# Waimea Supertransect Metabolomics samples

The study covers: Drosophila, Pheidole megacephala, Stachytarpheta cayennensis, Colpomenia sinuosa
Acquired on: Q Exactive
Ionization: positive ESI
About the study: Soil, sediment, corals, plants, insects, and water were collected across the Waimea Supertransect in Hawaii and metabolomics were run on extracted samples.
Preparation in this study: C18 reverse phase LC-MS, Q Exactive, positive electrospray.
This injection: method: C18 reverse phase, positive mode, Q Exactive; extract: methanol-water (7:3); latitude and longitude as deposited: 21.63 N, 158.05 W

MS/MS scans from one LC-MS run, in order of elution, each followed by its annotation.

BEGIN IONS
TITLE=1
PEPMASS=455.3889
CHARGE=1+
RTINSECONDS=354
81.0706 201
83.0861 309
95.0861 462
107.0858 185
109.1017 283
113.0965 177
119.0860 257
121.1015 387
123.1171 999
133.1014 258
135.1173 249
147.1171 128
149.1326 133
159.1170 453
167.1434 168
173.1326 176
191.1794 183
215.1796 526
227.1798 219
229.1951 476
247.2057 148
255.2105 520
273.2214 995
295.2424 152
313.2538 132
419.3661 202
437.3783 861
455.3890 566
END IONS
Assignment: Ion formula C31H51O2+; adduct and structure open.
Annotated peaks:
81.0706: C6H9+
83.0861: C6H11+
95.0861: C7H11+
107.0858: C8H11+
109.1017: C8H13+
113.0965: C7H13O+
119.0860: C9H11+
121.1015: C9H13+
123.1171: C9H15+
133.1014: C10H13+
135.1173: C10H15+
147.1171: C11H15+
149.1326: C11H17+
159.1170: C12H15+
167.1434: C11H19O+
173.1326: C13H17+
191.1794: C14H23+
215.1796: C16H23+
227.1798: C17H23+
229.1951: C17H25+
247.2057: C17H27O+
273.2214: C19H29O+
295.2424: C22H31+
313.2538: C22H33O+
437.3783: C31H49O+ (loss of H2O)
455.3890: C31H51O2+ precursor

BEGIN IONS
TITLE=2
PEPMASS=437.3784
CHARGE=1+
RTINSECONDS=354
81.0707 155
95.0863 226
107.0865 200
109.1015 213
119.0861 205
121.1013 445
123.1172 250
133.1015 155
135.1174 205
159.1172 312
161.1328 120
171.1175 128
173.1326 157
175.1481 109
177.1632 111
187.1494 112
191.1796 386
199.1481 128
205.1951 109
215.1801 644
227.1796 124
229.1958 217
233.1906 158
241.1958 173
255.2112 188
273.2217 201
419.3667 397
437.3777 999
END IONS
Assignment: Ion formula C31H49O+; adduct and structure open. Possibly an in-source product of 1.
Annotated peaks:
81.0707: C6H9+
95.0863: C7H11+
107.0865: C8H11+
109.1015: C8H13+
119.0861: C9H11+
121.1013: C9H13+
123.1172: C9H15+
133.1015: C10H13+
135.1174: C10H15+
159.1172: C12H15+
161.1328: C12H17+
171.1175: C13H15+
173.1326: C13H17+
175.1481: C13H19+
187.1494: C14H19+
191.1796: C14H23+
199.1481: C15H19+
205.1951: C15H25+
215.1801: C16H23+
227.1796: C17H23+
229.1958: C17H25+
233.1906: C16H25O+
241.1958: C18H25+
255.2112: C19H27+
273.2217: C19H29O+
437.3777: C31H49O+ precursor

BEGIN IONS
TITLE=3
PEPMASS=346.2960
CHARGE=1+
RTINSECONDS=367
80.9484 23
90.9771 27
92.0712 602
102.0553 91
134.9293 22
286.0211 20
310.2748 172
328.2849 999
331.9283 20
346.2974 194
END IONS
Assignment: Ion C19H40NO4+, likely [M+H]+ of C19H39NO4; structure open.
Candidates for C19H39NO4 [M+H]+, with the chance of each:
CCCCCCCCCCCCCCC(O)C(=O)NC(CO)CO (in silico) (14%)
other (86%)
Annotated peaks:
92.0712: C3H10NO2+
102.0553: C4H8NO2+
310.2748: C19H36NO2+ (loss of 2 H2O)
328.2849: C19H38NO3+ (loss of H2O)
346.2974: C19H40NO4+ precursor

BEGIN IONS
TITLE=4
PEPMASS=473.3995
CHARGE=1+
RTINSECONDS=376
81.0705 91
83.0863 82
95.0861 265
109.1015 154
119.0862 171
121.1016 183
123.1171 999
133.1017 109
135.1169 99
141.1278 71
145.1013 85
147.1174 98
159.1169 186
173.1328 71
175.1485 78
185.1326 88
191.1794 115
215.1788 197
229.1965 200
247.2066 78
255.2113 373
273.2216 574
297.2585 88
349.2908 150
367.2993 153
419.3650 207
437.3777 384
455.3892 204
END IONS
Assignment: Ion formula C31H53O3+; adduct and structure open.
Annotated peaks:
81.0705: C6H9+
83.0863: C6H11+
95.0861: C7H11+
109.1015: C8H13+
119.0862: C9H11+
121.1016: C9H13+
123.1171: C9H15+
133.1017: C10H13+
135.1169: C10H15+
141.1278: C9H17O+
145.1013: C11H13+
147.1174: C11H15+
159.1169: C12H15+
173.1328: C13H17+
175.1485: C13H19+
185.1326: C14H17+
191.1794: C14H23+
229.1965: C17H25+
247.2066: C17H27O+
255.2113: C19H27+
273.2216: C19H29O+
297.2585: C22H33+
437.3777: C31H49O+ (loss of 2 H2O)
455.3892: C31H51O2+ (loss of H2O)

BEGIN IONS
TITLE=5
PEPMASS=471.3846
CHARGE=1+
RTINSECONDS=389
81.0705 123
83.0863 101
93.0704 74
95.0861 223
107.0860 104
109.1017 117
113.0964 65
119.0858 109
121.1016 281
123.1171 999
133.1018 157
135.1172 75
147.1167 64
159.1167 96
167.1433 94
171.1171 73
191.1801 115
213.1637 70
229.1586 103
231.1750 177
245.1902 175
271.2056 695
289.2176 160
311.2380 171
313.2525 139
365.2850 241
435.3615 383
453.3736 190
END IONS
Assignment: Ion formula C31H51O3+; adduct and structure open.
Annotated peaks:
81.0705: C6H9+
83.0863: C6H11+
93.0704: C7H9+
95.0861: C7H11+
107.0860: C8H11+
109.1017: C8H13+
113.0964: C7H13O+
119.0858: C9H11+
121.1016: C9H13+
123.1171: C9H15+
133.1018: C10H13+
135.1172: C10H15+
147.1167: C11H15+
159.1167: C12H15+
167.1433: C11H19O+
171.1171: C13H15+
191.1801: C14H23+
213.1637: C16H21+
229.1586: C16H21O+
231.1750: C16H23O+
245.1902: C17H25O+
289.2176: C19H29O2+
311.2380: C22H31O+
453.3736: C31H49O2+ (loss of H2O)

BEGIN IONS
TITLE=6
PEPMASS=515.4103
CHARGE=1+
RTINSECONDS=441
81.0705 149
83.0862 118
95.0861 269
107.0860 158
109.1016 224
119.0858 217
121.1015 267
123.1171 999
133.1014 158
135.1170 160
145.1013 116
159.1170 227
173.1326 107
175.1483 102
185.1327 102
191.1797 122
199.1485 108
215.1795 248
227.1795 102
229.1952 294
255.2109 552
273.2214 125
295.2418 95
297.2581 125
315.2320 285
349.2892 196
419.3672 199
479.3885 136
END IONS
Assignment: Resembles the [M+H]+ spectrum of Eburicoic acid (C=C(CCC(C(=O)O)C1CCC2(C)C3=C(CCC12C)C1(C)CCC(O)C(C)(C)C1CC3)C(C)C, m/z 471.3833); the precursor differs by +C2H4O. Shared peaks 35, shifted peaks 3. Formula C33H54O4, [M+H]+. The formula is firmer than the structure.
Annotated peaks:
81.0705: C6H9+
83.0862: C6H11+
95.0861: C7H11+
107.0860: C8H11+
109.1016: C8H13+
119.0858: C9H11+
121.1015: C9H13+
123.1171: C9H15+
133.1014: C10H13+
135.1170: C10H15+
145.1013: C11H13+
159.1170: C12H15+
173.1326: C13H17+
175.1483: C13H19+
185.1327: C14H17+
199.1485: C15H19+
215.1795: C16H23+
227.1795: C17H23+
229.1952: C17H25+
255.2109: C19H27+
273.2214: C19H29O+
297.2581: C22H33+

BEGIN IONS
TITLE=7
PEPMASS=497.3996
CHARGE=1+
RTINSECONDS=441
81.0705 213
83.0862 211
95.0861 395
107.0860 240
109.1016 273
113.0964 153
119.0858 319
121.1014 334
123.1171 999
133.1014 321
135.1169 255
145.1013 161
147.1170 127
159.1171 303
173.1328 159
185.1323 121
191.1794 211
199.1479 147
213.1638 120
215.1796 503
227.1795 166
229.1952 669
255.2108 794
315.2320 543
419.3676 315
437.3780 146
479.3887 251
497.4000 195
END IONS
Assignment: Ion formula C33H53O3+; adduct and structure open. Class: Prenol lipids.
Annotated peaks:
81.0705: C6H9+
83.0862: C6H11+
95.0861: C7H11+
107.0860: C8H11+
109.1016: C8H13+
113.0964: C7H13O+
119.0858: C9H11+
121.1014: C9H13+
123.1171: C9H15+
133.1014: C10H13+
135.1169: C10H15+
145.1013: C11H13+
147.1170: C11H15+
159.1171: C12H15+
173.1328: C13H17+
185.1323: C14H17+
191.1794: C14H23+
199.1479: C15H19+
213.1638: C16H21+
215.1796: C16H23+
227.1795: C17H23+
229.1952: C17H25+
255.2108: C19H27+
315.2320: C21H31O2+
419.3676: C31H47+ (loss of C2H6O3)
437.3780: C31H49O+ (loss of C2H4O2)
479.3887: C33H51O2+ (loss of H2O)
497.4000: C33H53O3+ precursor

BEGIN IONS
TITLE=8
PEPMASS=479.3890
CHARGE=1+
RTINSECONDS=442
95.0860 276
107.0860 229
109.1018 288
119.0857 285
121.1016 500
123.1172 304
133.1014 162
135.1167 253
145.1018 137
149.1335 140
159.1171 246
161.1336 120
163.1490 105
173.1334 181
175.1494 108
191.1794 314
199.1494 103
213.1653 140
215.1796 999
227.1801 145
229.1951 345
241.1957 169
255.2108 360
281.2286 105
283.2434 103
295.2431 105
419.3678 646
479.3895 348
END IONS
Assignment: Ion formula C33H51O2+; adduct and structure open. May be an in-source fragment of 7.
Annotated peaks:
95.0860: C7H11+
107.0860: C8H11+
109.1018: C8H13+
119.0857: C9H11+
121.1016: C9H13+
123.1172: C9H15+
133.1014: C10H13+
135.1167: C10H15+
145.1018: C11H13+
149.1335: C11H17+
159.1171: C12H15+
161.1336: C12H17+
163.1490: C12H19+
173.1334: C13H17+
175.1494: C13H19+
191.1794: C14H23+
199.1494: C15H19+
213.1653: C16H21+
215.1796: C16H23+
227.1801: C17H23+
229.1951: C17H25+
241.1957: C18H25+
255.2108: C19H27+
283.2434: C21H31+
295.2431: C22H31+
419.3678: C31H47+ (loss of C2H4O2)
479.3895: C33H51O2+ precursor

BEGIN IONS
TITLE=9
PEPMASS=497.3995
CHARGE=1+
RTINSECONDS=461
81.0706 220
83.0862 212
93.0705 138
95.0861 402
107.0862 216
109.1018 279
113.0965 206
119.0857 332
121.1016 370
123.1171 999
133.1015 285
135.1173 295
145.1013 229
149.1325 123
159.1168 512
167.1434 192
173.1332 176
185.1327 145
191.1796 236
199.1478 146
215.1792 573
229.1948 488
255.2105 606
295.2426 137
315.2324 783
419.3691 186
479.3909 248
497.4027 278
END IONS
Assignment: Ion formula C33H53O3+; adduct and structure open. Class: Prenol lipids.
Annotated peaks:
81.0706: C6H9+
83.0862: C6H11+
93.0705: C7H9+
95.0861: C7H11+
107.0862: C8H11+
109.1018: C8H13+
113.0965: C7H13O+
119.0857: C9H11+
121.1016: C9H13+
123.1171: C9H15+
133.1015: C10H13+
135.1173: C10H15+
145.1013: C11H13+
149.1325: C11H17+
159.1168: C12H15+
167.1434: C11H19O+
173.1332: C13H17+
185.1327: C14H17+
191.1796: C14H23+
295.2426: C22H31+
315.2324: C21H31O2+
419.3691: C31H47+ (loss of C2H6O3)
479.3909: C33H51O2+ (loss of H2O)
497.4027: C33H53O3+ precursor

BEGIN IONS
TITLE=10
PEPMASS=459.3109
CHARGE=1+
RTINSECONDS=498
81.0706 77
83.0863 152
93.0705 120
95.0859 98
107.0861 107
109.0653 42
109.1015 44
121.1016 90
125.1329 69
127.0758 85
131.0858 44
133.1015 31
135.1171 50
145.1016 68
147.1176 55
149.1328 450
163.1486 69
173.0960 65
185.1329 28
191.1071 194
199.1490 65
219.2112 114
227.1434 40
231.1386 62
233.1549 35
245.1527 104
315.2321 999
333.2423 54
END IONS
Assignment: Ion formula C28H43O5+; adduct and structure open. Class: Prenol lipids.
Annotated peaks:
81.0706: C6H9+
83.0863: C6H11+
93.0705: C7H9+
95.0859: C7H11+
107.0861: C8H11+
109.0653: C7H9O+
109.1015: C8H13+
121.1016: C9H13+
125.1329: C9H17+
127.0758: C7H11O2+
131.0858: C10H11+
135.1171: C10H15+
145.1016: C11H13+
147.1176: C11H15+
149.1328: C11H17+
163.1486: C12H19+
173.0960: C12H13O+
191.1071: C12H15O2+
199.1490: C15H19+
219.2112: C16H27+
231.1386: C15H19O2+
315.2321: C21H31O2+
